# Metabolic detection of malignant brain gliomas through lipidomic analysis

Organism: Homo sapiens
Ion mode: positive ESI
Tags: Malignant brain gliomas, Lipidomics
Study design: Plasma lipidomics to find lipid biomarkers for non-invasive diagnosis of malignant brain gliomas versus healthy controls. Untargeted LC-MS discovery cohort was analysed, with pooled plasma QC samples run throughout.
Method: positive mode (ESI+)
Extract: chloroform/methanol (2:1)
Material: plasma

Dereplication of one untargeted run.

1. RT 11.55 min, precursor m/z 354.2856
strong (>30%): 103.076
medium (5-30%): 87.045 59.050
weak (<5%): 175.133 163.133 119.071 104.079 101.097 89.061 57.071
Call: Likely formula C17H36O6 ([M+NH4]+, ion C17H40NO6+). Likely class: Organooxygen compounds.
Possible structures for C17H36O6 [M+NH4]+ (probability): CCCCOCCOCCOCOCCOCCOCCCC, p=0.42; not listed, p=0.58
Peak formulas, by exact mass: 59.050 = C3H7O+; 87.045 = C4H7O2+; 103.076 = C5H11O2+; 175.133 = C9H19O3+

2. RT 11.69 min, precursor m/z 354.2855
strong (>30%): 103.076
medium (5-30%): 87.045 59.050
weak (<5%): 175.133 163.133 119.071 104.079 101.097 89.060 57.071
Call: Likely formula C17H36O6 ([M+NH4]+, ion C17H40NO6+).
Possible structures for C17H36O6 [M+NH4]+ (probability): CCCCOCCOCCOCOCCOCCOCCCC, p=0.42; not listed, p=0.58
Peak formulas, by exact mass: 59.050 = C3H7O+; 87.045 = C4H7O2+; 103.076 = C5H11O2+; 119.071 = C5H11O3+

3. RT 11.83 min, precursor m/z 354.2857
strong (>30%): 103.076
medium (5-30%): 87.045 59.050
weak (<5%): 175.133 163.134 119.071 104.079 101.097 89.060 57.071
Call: Likely formula C17H36O6 ([M+NH4]+, ion C17H40NO6+). Likely class: Organooxygen compounds.
Possible structures for C17H36O6 [M+NH4]+ (probability): CCCCOCCOCCOCOCCOCCOCCCC, p=0.42; not listed, p=0.58
Peak formulas, by exact mass: 59.050 = C3H7O+; 87.045 = C4H7O2+; 103.076 = C5H11O2+

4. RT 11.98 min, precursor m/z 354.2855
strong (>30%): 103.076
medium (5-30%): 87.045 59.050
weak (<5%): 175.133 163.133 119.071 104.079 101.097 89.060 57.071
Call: Likely formula C17H36O6 ([M+NH4]+, ion C17H40NO6+).
Possible structures for C17H36O6 [M+NH4]+ (probability): CCCCOCCOCCOCOCCOCCOCCCC, p=0.42; not listed, p=0.58
Peak formulas, by exact mass: 59.050 = C3H7O+; 87.045 = C4H7O2+; 103.076 = C5H11O2+

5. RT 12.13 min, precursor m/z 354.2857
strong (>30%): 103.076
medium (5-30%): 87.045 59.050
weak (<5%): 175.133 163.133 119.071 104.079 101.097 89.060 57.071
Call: Likely formula C17H36O6 ([M+NH4]+, ion C17H40NO6+). Likely class: Organooxygen compounds.
Possible structures for C17H36O6 [M+NH4]+ (probability): CCCCOCCOCCOCOCCOCCOCCCC, p=0.42; not listed, p=0.58
Peak formulas, by exact mass: 59.050 = C3H7O+; 87.045 = C4H7O2+; 103.076 = C5H11O2+; 175.133 = C9H19O3+

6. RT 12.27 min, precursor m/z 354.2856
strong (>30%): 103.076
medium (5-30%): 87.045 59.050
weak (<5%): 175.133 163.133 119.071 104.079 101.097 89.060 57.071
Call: Likely formula C17H36O6 ([M+NH4]+, ion C17H40NO6+). Likely class: Organooxygen compounds.
Possible structures for C17H36O6 [M+NH4]+ (probability): CCCCOCCOCCOCOCCOCCOCCCC, p=0.42; not listed, p=0.58
Peak formulas, by exact mass: 59.050 = C3H7O+; 87.045 = C4H7O2+; 103.076 = C5H11O2+

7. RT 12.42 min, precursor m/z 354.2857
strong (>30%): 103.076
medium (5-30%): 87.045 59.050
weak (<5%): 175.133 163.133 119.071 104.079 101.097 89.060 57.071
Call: Likely formula C17H36O6 ([M+NH4]+, ion C17H40NO6+).
Possible structures for C17H36O6 [M+NH4]+ (probability): CCCCOCCOCCOCOCCOCCOCCCC, p=0.42; not listed, p=0.58
Peak formulas, by exact mass: 59.050 = C3H7O+; 87.045 = C4H7O2+; 103.076 = C5H11O2+

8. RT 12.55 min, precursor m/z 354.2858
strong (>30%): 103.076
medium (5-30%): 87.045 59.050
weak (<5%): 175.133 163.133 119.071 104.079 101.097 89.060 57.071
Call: Likely formula C17H36O6 ([M+NH4]+, ion C17H40NO6+).
Possible structures for C17H36O6 [M+NH4]+ (probability): CCCCOCCOCCOCOCCOCCOCCCC, p=0.42; not listed, p=0.58
Peak formulas, by exact mass: 59.050 = C3H7O+; 87.045 = C4H7O2+; 103.076 = C5H11O2+

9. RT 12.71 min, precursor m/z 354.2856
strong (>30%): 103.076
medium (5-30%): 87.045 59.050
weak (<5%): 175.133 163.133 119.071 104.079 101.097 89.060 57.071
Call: Likely formula C17H36O6 ([M+NH4]+, ion C17H40NO6+). Likely class: Organooxygen compounds.
Possible structures for C17H36O6 [M+NH4]+ (probability): CCCCOCCOCCOCOCCOCCOCCCC, p=0.42; not listed, p=0.58
Peak formulas, by exact mass: 59.050 = C3H7O+; 87.045 = C4H7O2+; 103.076 = C5H11O2+; 119.071 = C5H11O3+

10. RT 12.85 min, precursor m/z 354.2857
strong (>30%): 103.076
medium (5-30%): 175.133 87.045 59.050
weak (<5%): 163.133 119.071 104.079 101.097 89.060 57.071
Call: Likely formula C17H36O6 ([M+NH4]+, ion C17H40NO6+).
Possible structures for C17H36O6 [M+NH4]+ (probability): CCCCOCCOCCOCOCCOCCOCCCC, p=0.42; not listed, p=0.58
Peak formulas, by exact mass: 59.050 = C3H7O+; 87.045 = C4H7O2+; 103.076 = C5H11O2+; 175.133 = C9H19O3+

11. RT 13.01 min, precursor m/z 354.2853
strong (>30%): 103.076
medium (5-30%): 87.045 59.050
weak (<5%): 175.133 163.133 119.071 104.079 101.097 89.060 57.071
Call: Likely formula C17H36O6 ([M+NH4]+, ion C17H40NO6+).
Possible structures for C17H36O6 [M+NH4]+ (probability): CCCCOCCOCCOCOCCOCCOCCCC, p=0.42; not listed, p=0.58
Peak formulas, by exact mass: 59.050 = C3H7O+; 87.045 = C4H7O2+; 103.076 = C5H11O2+; 175.133 = C9H19O3+

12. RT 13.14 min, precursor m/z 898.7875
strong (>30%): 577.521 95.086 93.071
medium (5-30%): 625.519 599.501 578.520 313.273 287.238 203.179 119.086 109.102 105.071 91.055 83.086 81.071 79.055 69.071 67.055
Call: Likely formula C57H100O6 ([M+NH4]+, ion C57H104NO6+). Likely class: Glycerolipids.
Peak formulas, by exact mass: 67.055 = C5H7+; 69.071 = C5H9+; 79.055 = C6H7+; 81.071 = C6H9+; 83.086 = C6H11+; 91.055 = C7H7+; 93.071 = C7H9+; 95.086 = C7H11+; 105.071 = C8H9+; 109.102 = C8H13+; 119.086 = C9H11+; 287.238 = C20H31O+; 577.521 = C37H69O4+
